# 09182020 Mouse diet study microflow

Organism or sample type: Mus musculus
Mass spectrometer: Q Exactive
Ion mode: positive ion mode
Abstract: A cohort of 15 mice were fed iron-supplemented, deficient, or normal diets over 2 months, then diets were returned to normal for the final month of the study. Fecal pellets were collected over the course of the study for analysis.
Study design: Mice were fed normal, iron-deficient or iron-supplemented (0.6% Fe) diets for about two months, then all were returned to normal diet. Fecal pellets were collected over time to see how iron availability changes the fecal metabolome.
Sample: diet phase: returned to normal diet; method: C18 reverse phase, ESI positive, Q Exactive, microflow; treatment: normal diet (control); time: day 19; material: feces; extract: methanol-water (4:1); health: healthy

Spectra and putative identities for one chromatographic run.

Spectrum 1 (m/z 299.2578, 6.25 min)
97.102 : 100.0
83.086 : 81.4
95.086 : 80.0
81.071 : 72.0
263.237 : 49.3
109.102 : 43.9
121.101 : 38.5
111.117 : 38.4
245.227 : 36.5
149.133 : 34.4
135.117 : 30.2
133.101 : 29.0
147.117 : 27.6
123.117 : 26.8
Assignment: Composition C18H35O3+; not identified further. Confidence 1.00.
Peaks: 81.071 C6H9+ | 83.086 C6H11+ | 95.086 C7H11+ | 97.102 C7H13+ | 109.102 C8H13+ | 111.117 C8H15+ | 123.117 C9H15+ | 133.101 C10H13+ | 135.117 C10H15+ | 147.117 C11H15+ | 149.133 C11H17+ | 245.227 C18H29+ | 263.237 C18H31O+

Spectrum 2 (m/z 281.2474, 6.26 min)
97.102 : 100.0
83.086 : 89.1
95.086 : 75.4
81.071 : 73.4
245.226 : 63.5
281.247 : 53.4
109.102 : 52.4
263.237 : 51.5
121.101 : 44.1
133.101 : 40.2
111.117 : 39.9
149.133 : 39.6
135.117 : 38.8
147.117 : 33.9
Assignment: Composition C18H33O2+; not identified further. Confidence 1.00.
Peaks: 81.071 C6H9+ | 83.086 C6H11+ | 95.086 C7H11+ | 97.102 C7H13+ | 109.102 C8H13+ | 111.117 C8H15+ | 133.101 C10H13+ | 135.117 C10H15+ | 147.117 C11H15+ | 149.133 C11H17+ | 245.226 C18H29+ | 263.237 C18H31O+ | 281.247 C18H33O2+ (precursor)

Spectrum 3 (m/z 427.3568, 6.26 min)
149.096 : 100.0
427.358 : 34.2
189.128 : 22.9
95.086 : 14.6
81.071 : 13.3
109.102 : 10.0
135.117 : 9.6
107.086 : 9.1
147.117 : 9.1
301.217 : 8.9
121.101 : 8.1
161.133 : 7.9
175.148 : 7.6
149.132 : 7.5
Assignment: Composition C29H47O2+; not identified further. Confidence 0.99.
Structure candidates for C29H46O2 [M+H]+, most likely first: Cholesta-3,5-dien-3-ol acetate, CC(=O)OC1=CC2=CCC3C(CCC4(C)C(C(C)CCCC(C)C)CCC34)C2(C)CC1: 0.26 | other: 0.74
Peaks: 81.071 C6H9+ | 95.086 C7H11+ | 107.086 C8H11+ | 109.102 C8H13+ | 135.117 C10H15+ | 147.117 C11H15+ | 149.096 C10H13O+ | 149.132 C11H17+ | 161.133 C12H17+ | 175.148 C13H19+ | 189.128 C13H17O+ | 301.217 C20H29O2+ | 427.358 C29H47O2+ (precursor)

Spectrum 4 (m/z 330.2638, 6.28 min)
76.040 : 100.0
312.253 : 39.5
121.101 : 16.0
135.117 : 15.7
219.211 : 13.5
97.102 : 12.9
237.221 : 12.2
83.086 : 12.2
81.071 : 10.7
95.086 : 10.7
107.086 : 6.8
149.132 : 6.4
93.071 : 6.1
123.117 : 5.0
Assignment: [M+H]+, C18H35NO4, CCCCCCCCCCCCCC(O)CC(=O)NCC(=O)O, 3-hydroxyhexadecanoyl glycine [level 2] Chain, branch and double-bond positions are not determined. Compound class: Organic acids and derivatives > Carboxylic acids and derivatives.
Peaks: 76.040 C2H6NO2+ | 81.071 C6H9+ | 83.086 C6H11+ | 93.071 C7H9+ | 95.086 C7H11+ | 97.102 C7H13+ | 107.086 C8H11+ | 123.117 C9H15+ | 135.117 C10H15+ | 149.132 C11H17+ | 219.211 C16H27+ | 237.221 C16H29O+ | 312.253 C18H34NO3+

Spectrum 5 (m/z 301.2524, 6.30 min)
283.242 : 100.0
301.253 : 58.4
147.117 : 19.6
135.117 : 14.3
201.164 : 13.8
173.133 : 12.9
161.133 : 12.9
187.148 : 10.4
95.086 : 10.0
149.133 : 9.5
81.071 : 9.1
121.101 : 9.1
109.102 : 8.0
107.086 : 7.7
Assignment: Composition C21H33O+; not identified further. Likely class: Steroids and steroid derivatives. Confidence 1.00.
Peaks: 81.071 C6H9+ | 95.086 C7H11+ | 107.086 C8H11+ | 109.102 C8H13+ | 135.117 C10H15+ | 147.117 C11H15+ | 149.133 C11H17+ | 161.133 C12H17+ | 173.133 C13H17+ | 187.148 C14H19+ | 201.164 C15H21+ | 283.242 C21H31+ | 301.253 C21H33O+ (precursor)

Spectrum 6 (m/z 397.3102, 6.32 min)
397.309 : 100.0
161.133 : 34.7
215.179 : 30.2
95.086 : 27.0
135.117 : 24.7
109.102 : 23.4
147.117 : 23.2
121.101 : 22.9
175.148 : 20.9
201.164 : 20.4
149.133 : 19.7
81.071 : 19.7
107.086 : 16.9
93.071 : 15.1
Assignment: Composition C27H41O2+; not identified further. Confidence 1.00.
Peaks: 81.071 C6H9+ | 93.071 C7H9+ | 95.086 C7H11+ | 107.086 C8H11+ | 109.102 C8H13+ | 135.117 C10H15+ | 147.117 C11H15+ | 149.133 C11H17+ | 161.133 C12H17+ | 175.148 C13H19+ | 201.164 C15H21+ | 215.179 C16H23+ | 397.309 C27H41O2+ (precursor)

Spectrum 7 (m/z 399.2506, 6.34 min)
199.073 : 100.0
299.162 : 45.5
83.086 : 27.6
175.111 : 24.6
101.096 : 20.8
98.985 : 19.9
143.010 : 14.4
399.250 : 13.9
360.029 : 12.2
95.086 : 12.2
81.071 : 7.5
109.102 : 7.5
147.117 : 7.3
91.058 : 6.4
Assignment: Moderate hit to Tri(butoxyethyl)phosphate, O=P(OCCOCCCC)(OCCOCCCC)OCCOCCCC; C18H39O7P as [M+H]+. The formula is firmer than the structure.
Peaks: 83.086 C6H11+ | 98.985 H4O4P+ | 101.096 C6H13O+ | 143.010 C2H8O5P+ | 199.073 C6H16O5P+ | 299.162 C12H28O6P+ | 399.250 C18H40O7P+ (precursor)

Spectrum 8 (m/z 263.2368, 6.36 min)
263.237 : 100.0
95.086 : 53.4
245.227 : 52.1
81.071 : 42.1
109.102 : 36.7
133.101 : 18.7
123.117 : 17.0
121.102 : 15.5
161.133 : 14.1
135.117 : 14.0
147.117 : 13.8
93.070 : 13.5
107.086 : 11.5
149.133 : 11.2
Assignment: Composition C18H31O+; not identified further. Confidence 1.00.
Peaks: 81.071 C6H9+ | 93.070 C7H9+ | 95.086 C7H11+ | 107.086 C8H11+ | 109.102 C8H13+ | 123.117 C9H15+ | 133.101 C10H13+ | 135.117 C10H15+ | 147.117 C11H15+ | 149.133 C11H17+ | 161.133 C12H17+ | 245.227 C18H29+ | 263.237 C18H31O+ (precursor)

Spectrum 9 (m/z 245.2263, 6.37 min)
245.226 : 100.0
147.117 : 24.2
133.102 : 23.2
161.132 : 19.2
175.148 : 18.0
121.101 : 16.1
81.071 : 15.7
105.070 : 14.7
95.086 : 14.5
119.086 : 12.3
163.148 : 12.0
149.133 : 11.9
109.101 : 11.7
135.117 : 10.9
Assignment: Composition C18H29+; not identified further. Confidence 1.00.
Peaks: 81.071 C6H9+ | 95.086 C7H11+ | 105.070 C8H9+ | 109.101 C8H13+ | 119.086 C9H11+ | 133.102 C10H13+ | 135.117 C10H15+ | 147.117 C11H15+ | 149.133 C11H17+ | 161.132 C12H17+ | 163.148 C12H19+ | 175.148 C13H19+ | 245.226 C18H29+ (precursor)

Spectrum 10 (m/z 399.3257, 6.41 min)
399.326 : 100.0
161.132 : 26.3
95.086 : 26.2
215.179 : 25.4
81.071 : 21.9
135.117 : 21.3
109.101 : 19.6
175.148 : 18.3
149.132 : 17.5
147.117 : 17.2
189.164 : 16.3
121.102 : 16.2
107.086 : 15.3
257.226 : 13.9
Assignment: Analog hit: ChenoDeoxyCholic acid | CC(CCC(=O)O)C1CCC2C3C(O)CC4CC(O)CCC4(C)C3CCC12C | [M+H-2H2O]+ | delta +42.0470 | +C3H6. Ion formula C27H43O2+.
Peaks: 81.071 C6H9+ | 95.086 C7H11+ | 107.086 C8H11+ | 109.101 C8H13+ | 135.117 C10H15+ | 147.117 C11H15+ | 149.132 C11H17+ | 161.132 C12H17+ | 175.148 C13H19+ | 189.164 C14H21+ | 215.179 C16H23+ | 257.226 C19H29+ | 399.326 C27H43O2+ (precursor)

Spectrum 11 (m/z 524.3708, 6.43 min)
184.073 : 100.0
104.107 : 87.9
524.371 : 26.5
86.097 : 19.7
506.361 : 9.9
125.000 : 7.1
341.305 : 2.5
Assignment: [M+H]+ of LPC 18:0, C26H54NO7P (rule-based lipid annotation).
Peaks: 86.097 C5H12N+ | 104.107 C5H14NO+ | 125.000 C2H6O4P+ | 184.073 C5H15NO4P+ | 506.361 C26H53NO6P+ | 524.371 C26H55NO7P+ (precursor)

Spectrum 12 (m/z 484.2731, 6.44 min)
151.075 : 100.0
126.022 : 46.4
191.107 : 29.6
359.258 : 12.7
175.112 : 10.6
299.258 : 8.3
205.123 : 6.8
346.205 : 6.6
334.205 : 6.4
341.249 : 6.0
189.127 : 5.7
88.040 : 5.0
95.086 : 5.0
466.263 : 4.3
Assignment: C25H42NO6S+; most likely C25H41NO6S as [M+H]+. No structure assigned. Confidence 0.98.
Structure candidates for C25H41NO6S [M+H]+, most likely first: Cc1c(O)cc2c(c1C)OC(C)(CCCC(C)CCCC(C)C(=O)NCCS(=O)(=O)O)CC2 (in silico): 0.20 | other: 0.80
Peaks: 88.040 C3H6NO2+ | 95.086 C7H11+ | 126.022 C2H8NO3S+ | 151.075 C9H11O2+ | 175.112 C12H15O+ | 189.127 C13H17O+ | 191.107 C12H15O2+ | 205.123 C13H17O2+ | 299.258 C18H35O3+ | 334.205 C16H32NO4S+ | 341.249 C23H33O2+ | 346.205 C17H32NO4S+ | 359.258 C23H35O3+ | 466.263 C25H40NO5S+

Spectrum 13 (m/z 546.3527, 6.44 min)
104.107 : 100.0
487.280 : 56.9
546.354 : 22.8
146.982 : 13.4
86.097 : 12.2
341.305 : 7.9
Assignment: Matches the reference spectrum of LPC 18:0: C26H54NO7P, ion [M+Na]+. Compound class: lysophosphatidylcholine.
Peaks: 86.097 C5H12N+ | 104.107 C5H14NO+ | 146.982 C2H5NaO4P+ | 341.305 C21H41O3+ | 487.280 C23H45NaO7P+ | 546.354 C26H54NNaO7P+ (precursor)

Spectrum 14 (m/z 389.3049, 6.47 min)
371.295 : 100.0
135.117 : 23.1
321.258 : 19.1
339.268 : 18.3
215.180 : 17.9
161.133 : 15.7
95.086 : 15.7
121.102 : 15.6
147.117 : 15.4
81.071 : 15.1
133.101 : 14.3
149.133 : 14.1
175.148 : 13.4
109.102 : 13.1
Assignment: Composition C25H41O3+; not identified further. Confidence 1.00.
Structure candidates for C25H42O4 [M+H-H2O]+, most likely first: Methyl Deoxycholate, COC(=O)CCC(C)C1CCC2C3CCC4CC(O)CCC4(C)C3CC(O)C12C: 0.23 | COC1CCC2(C)C(CCC3C2CC(O)C2(C)C(C(C)CCC(=O)O)CCC32)C1: 0.03 | other: 0.74
Peaks: 81.071 C6H9+ | 95.086 C7H11+ | 109.102 C8H13+ | 133.101 C10H13+ | 135.117 C10H15+ | 147.117 C11H15+ | 149.133 C11H17+ | 161.133 C12H17+ | 175.148 C13H19+ | 215.180 C16H23+ | 321.258 C24H33+ | 339.268 C24H35O+ | 371.295 C25H39O2+

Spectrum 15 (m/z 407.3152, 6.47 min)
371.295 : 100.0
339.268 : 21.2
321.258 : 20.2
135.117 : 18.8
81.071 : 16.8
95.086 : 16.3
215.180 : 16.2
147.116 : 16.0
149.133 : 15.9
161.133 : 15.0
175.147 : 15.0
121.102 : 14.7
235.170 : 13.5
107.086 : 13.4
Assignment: [M+H]+, C25H42O4, COC(=O)CCC(C)C1CCC2C3CCC4CC(O)CCC4(C)C3CC(O)C12C, Methyl Deoxycholate [level 2]. Class: Lipids and lipid-like molecules > Steroids and steroid derivatives.
Peaks: 81.071 C6H9+ | 95.086 C7H11+ | 107.086 C8H11+ | 135.117 C10H15+ | 147.116 C11H15+ | 149.133 C11H17+ | 161.133 C12H17+ | 175.147 C13H19+ | 215.180 C16H23+ | 235.170 C15H23O2+ | 321.258 C24H33+ | 339.268 C24H35O+ | 371.295 C25H39O2+

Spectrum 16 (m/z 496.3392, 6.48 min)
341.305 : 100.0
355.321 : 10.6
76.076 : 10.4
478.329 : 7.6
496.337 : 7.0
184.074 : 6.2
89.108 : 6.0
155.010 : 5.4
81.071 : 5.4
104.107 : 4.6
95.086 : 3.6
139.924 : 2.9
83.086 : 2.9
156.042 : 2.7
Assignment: Composition C24H51NO7P+; not identified further. Likely class: Glycerophospholipids. Confidence 1.00.
Peaks: 76.076 C3H10NO+ | 81.071 C6H9+ | 104.107 C5H14NO+ | 155.010 C3H8O5P+ | 184.074 C5H15NO4P+ | 341.305 C21H41O3+ | 355.321 C22H43O3+ | 478.329 C24H49NO6P+ | 496.337 C24H51NO7P+ (precursor)

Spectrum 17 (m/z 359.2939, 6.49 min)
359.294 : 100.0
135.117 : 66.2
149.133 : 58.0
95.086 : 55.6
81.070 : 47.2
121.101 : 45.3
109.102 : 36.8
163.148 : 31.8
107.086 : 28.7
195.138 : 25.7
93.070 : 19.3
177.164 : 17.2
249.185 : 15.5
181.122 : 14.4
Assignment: Composition C24H39O2+; not identified further. Likely class: Steroids and steroid derivatives. Confidence 1.00.
Peaks: 81.070 C6H9+ | 93.070 C7H9+ | 95.086 C7H11+ | 107.086 C8H11+ | 109.102 C8H13+ | 135.117 C10H15+ | 149.133 C11H17+ | 163.148 C12H19+ | 177.164 C13H21+ | 181.122 C11H17O2+ | 195.138 C12H19O2+ | 249.185 C16H25O2+ | 359.294 C24H39O2+ (precursor)

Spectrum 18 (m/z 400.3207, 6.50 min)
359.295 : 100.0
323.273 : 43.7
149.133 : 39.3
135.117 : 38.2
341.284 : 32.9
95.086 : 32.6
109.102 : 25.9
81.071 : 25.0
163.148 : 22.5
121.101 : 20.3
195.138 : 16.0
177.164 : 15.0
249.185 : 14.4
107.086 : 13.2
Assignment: Composition C26H42NO2+; not identified further. Confidence 0.97.
Peaks: 81.071 C6H9+ | 95.086 C7H11+ | 107.086 C8H11+ | 109.102 C8H13+ | 135.117 C10H15+ | 149.133 C11H17+ | 163.148 C12H19+ | 177.164 C13H21+ | 195.138 C12H19O2+ | 249.185 C16H25O2+ | 323.273 C24H35+ | 341.284 C24H37O+ | 359.295 C24H39O2+

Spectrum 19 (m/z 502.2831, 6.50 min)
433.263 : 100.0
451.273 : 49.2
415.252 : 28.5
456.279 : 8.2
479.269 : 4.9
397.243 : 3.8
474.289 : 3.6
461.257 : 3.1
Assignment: Composition C25H44NO7S+; not identified further. This ion alone may not settle the call. Confidence 0.90.
Peaks: 415.252 C22H39O5S+ | 433.263 C22H41O6S+ | 456.279 C24H42NO5S+

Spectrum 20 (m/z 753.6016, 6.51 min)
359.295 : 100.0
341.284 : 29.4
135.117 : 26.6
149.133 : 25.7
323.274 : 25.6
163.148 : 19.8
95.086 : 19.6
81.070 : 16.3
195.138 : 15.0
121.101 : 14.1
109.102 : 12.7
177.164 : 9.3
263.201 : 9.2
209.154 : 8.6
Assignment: Composition C48H81O6+; not identified further. Likely class: Steroids and steroid derivatives. Confidence 1.00.
Peaks: 81.070 C6H9+ | 95.086 C7H11+ | 109.102 C8H13+ | 135.117 C10H15+ | 149.133 C11H17+ | 163.148 C12H19+ | 177.164 C13H21+ | 195.138 C12H19O2+ | 209.154 C13H21O2+ | 263.201 C17H27O2+ | 323.274 C24H35+ | 341.284 C24H37O+ | 359.295 C24H39O2+

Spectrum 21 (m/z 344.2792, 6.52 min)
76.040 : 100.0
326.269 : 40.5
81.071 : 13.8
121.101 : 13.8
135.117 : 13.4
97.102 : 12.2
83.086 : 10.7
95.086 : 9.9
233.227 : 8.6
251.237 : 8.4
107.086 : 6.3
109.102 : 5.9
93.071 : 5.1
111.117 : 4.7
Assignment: Composition C19H38NO4+; not identified further. Confidence 1.00.
Peaks: 76.040 C2H6NO2+ | 81.071 C6H9+ | 83.086 C6H11+ | 93.071 C7H9+ | 95.086 C7H11+ | 97.102 C7H13+ | 107.086 C8H11+ | 109.102 C8H13+ | 111.117 C8H15+ | 135.117 C10H15+ | 233.227 C17H29+ | 251.237 C17H31O+ | 326.269 C19H36NO3+

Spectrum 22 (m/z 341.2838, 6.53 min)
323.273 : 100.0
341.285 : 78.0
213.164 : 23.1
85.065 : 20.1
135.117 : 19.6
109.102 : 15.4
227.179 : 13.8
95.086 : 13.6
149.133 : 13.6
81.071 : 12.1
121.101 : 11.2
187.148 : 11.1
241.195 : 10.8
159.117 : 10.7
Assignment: Composition C24H37O+; not identified further. Likely class: Steroids and steroid derivatives. Confidence 1.00.
Peaks: 81.071 C6H9+ | 85.065 C5H9O+ | 95.086 C7H11+ | 109.102 C8H13+ | 135.117 C10H15+ | 149.133 C11H17+ | 159.117 C12H15+ | 187.148 C14H19+ | 213.164 C16H21+ | 227.179 C17H23+ | 241.195 C18H25+ | 323.273 C24H35+ | 341.285 C24H37O+ (precursor)

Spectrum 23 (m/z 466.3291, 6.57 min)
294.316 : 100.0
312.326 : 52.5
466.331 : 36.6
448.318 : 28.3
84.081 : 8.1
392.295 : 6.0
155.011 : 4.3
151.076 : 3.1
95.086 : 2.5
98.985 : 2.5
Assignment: C23H49NO6P+; most likely C23H48NO6P as [M+H]+. No structure assigned. Likely class: Glycerophospholipids. Confidence 0.97.
Peaks: 84.081 C5H10N+ | 155.011 C3H8O5P+ | 294.316 C20H40N+ | 312.326 C20H42NO+ | 448.318 C23H47NO5P+ | 466.331 C23H49NO6P+ (precursor)

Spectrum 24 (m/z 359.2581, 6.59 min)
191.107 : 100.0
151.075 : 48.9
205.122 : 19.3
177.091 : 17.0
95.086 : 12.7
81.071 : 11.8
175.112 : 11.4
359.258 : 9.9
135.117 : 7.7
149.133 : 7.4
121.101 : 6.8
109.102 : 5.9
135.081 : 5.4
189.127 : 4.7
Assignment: Composition C23H35O3+; not identified further. Confidence 1.00.
Peaks: 81.071 C6H9+ | 95.086 C7H11+ | 109.102 C8H13+ | 135.081 C9H11O+ | 135.117 C10H15+ | 149.133 C11H17+ | 151.075 C9H11O2+ | 175.112 C12H15O+ | 177.091 C11H13O2+ | 189.127 C13H17O+ | 191.107 C12H15O2+ | 205.122 C13H17O2+ | 359.258 C23H35O3+ (precursor)

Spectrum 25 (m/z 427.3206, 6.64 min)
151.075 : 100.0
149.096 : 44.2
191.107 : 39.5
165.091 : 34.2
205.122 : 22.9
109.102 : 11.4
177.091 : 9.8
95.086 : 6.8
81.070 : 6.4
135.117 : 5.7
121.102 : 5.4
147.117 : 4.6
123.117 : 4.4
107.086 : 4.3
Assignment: Composition C28H43O3+; not identified further. Likely class: Prenol lipids. May be an in-source fragment. Confidence 1.00.
Peaks: 81.070 C6H9+ | 95.086 C7H11+ | 107.086 C8H11+ | 109.102 C8H13+ | 123.117 C9H15+ | 135.117 C10H15+ | 147.117 C11H15+ | 149.096 C10H13O+ | 151.075 C9H11O2+ | 165.091 C10H13O2+ | 177.091 C11H13O2+ | 191.107 C12H15O2+ | 205.122 C13H17O2+

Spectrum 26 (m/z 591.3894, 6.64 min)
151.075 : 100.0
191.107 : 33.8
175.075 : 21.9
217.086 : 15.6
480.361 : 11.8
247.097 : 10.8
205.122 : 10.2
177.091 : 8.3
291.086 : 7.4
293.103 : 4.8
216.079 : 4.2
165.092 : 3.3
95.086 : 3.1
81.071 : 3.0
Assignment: Composition C34H55O8+; not identified further. Likely class: Prenol lipids. Confidence 0.95.
Peaks: 151.075 C9H11O2+ | 175.075 C11H11O2+ | 177.091 C11H13O2+ | 191.107 C12H15O2+ | 205.122 C13H17O2+ | 217.086 C13H13O3+ | 247.097 C14H15O4+ | 291.086 C15H15O6+ | 293.103 C15H17O6+ | 480.361 C32H48O3+•

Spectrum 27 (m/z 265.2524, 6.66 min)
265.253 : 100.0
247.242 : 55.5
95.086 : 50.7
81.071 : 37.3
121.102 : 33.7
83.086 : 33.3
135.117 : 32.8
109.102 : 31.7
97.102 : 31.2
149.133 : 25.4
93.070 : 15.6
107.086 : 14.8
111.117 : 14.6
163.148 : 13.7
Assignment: Composition C18H33O+; not identified further. Likely class: Fatty Acyls. Confidence 1.00.
Peaks: 81.071 C6H9+ | 83.086 C6H11+ | 93.070 C7H9+ | 95.086 C7H11+ | 97.102 C7H13+ | 107.086 C8H11+ | 109.102 C8H13+ | 111.117 C8H15+ | 135.117 C10H15+ | 149.133 C11H17+ | 163.148 C12H19+ | 247.242 C18H31+ | 265.253 C18H33O+ (precursor)

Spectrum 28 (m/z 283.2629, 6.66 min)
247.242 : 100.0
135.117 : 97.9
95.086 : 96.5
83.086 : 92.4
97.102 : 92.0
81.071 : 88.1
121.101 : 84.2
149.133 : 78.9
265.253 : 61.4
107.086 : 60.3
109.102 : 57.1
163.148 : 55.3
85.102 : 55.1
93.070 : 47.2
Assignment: Composition C18H35O2+; not identified further. Confidence 1.00.
Peaks: 81.071 C6H9+ | 83.086 C6H11+ | 85.102 C6H13+ | 93.070 C7H9+ | 95.086 C7H11+ | 97.102 C7H13+ | 107.086 C8H11+ | 109.102 C8H13+ | 135.117 C10H15+ | 149.133 C11H17+ | 247.242 C18H31+ | 265.253 C18H33O+

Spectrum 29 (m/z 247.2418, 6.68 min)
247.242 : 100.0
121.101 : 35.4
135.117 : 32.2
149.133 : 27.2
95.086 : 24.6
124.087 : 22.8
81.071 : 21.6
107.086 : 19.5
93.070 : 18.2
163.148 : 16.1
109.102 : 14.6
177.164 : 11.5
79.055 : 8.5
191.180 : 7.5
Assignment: Composition C18H31+; not identified further. Confidence 1.00.
Peaks: 79.055 C6H7+ | 81.071 C6H9+ | 93.070 C7H9+ | 95.086 C7H11+ | 107.086 C8H11+ | 109.102 C8H13+ | 135.117 C10H15+ | 149.133 C11H17+ | 163.148 C12H19+ | 177.164 C13H21+ | 191.180 C14H23+ | 247.242 C18H31+ (precursor)

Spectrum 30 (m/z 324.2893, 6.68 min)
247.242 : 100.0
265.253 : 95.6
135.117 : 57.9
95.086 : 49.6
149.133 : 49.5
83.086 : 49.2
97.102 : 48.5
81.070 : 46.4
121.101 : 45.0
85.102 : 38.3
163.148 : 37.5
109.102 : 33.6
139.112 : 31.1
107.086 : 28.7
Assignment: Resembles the [M+H]+ spectrum of FA 18:1 amide (m/z 282.2791); the precursor differs by +C2H2O. Likely C20H37NO2, observed as [M+H]+. Treat the relationship as a lead only.
Peaks: 81.070 C6H9+ | 83.086 C6H11+ | 85.102 C6H13+ | 95.086 C7H11+ | 97.102 C7H13+ | 107.086 C8H11+ | 109.102 C8H13+ | 135.117 C10H15+ | 139.112 C9H15O+ | 149.133 C11H17+ | 163.148 C12H19+ | 247.242 C18H31+ | 265.253 C18H33O+

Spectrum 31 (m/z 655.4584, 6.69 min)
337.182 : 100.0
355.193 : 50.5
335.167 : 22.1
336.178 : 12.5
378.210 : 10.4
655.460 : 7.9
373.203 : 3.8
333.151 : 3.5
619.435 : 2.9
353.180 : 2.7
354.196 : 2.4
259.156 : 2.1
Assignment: No confident match or formula.

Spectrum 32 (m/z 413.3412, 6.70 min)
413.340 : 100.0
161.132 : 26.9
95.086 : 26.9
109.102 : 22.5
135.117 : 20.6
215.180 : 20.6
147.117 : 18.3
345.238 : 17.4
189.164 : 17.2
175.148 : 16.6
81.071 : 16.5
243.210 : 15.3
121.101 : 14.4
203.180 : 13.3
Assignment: Composition C28H45O2+; not identified further. Likely class: Steroids and steroid derivatives. Confidence 1.00.
Peaks: 81.071 C6H9+ | 95.086 C7H11+ | 109.102 C8H13+ | 135.117 C10H15+ | 147.117 C11H15+ | 161.132 C12H17+ | 175.148 C13H19+ | 189.164 C14H21+ | 203.180 C15H23+ | 215.180 C16H23+ | 413.340 C28H45O2+ (precursor)

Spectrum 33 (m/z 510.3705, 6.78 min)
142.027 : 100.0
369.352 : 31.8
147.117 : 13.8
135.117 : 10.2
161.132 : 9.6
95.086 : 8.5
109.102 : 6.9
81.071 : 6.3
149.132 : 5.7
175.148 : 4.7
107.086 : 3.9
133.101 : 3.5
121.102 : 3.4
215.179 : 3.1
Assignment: Level 2: C29H52NO4P | [M+H]+ | CC(C)CCCC(C)C1CCC2C3CC=C4CC(OP(=O)(O)OCCN)CCC4(C)C3CCC12C Regioisomers cannot be ruled out by MS2.
Peaks: 81.071 C6H9+ | 95.086 C7H11+ | 107.086 C8H11+ | 109.102 C8H13+ | 133.101 C10H13+ | 135.117 C10H15+ | 142.027 C2H9NO4P+ | 147.117 C11H15+ | 149.132 C11H17+ | 161.132 C12H17+ | 175.148 C13H19+ | 215.179 C16H23+ | 369.352 C27H45+ (*C1CCC2(C)C(=CCC3C2CCC2(C)C(C(C)CCCC(C)C)CCC32)C1)
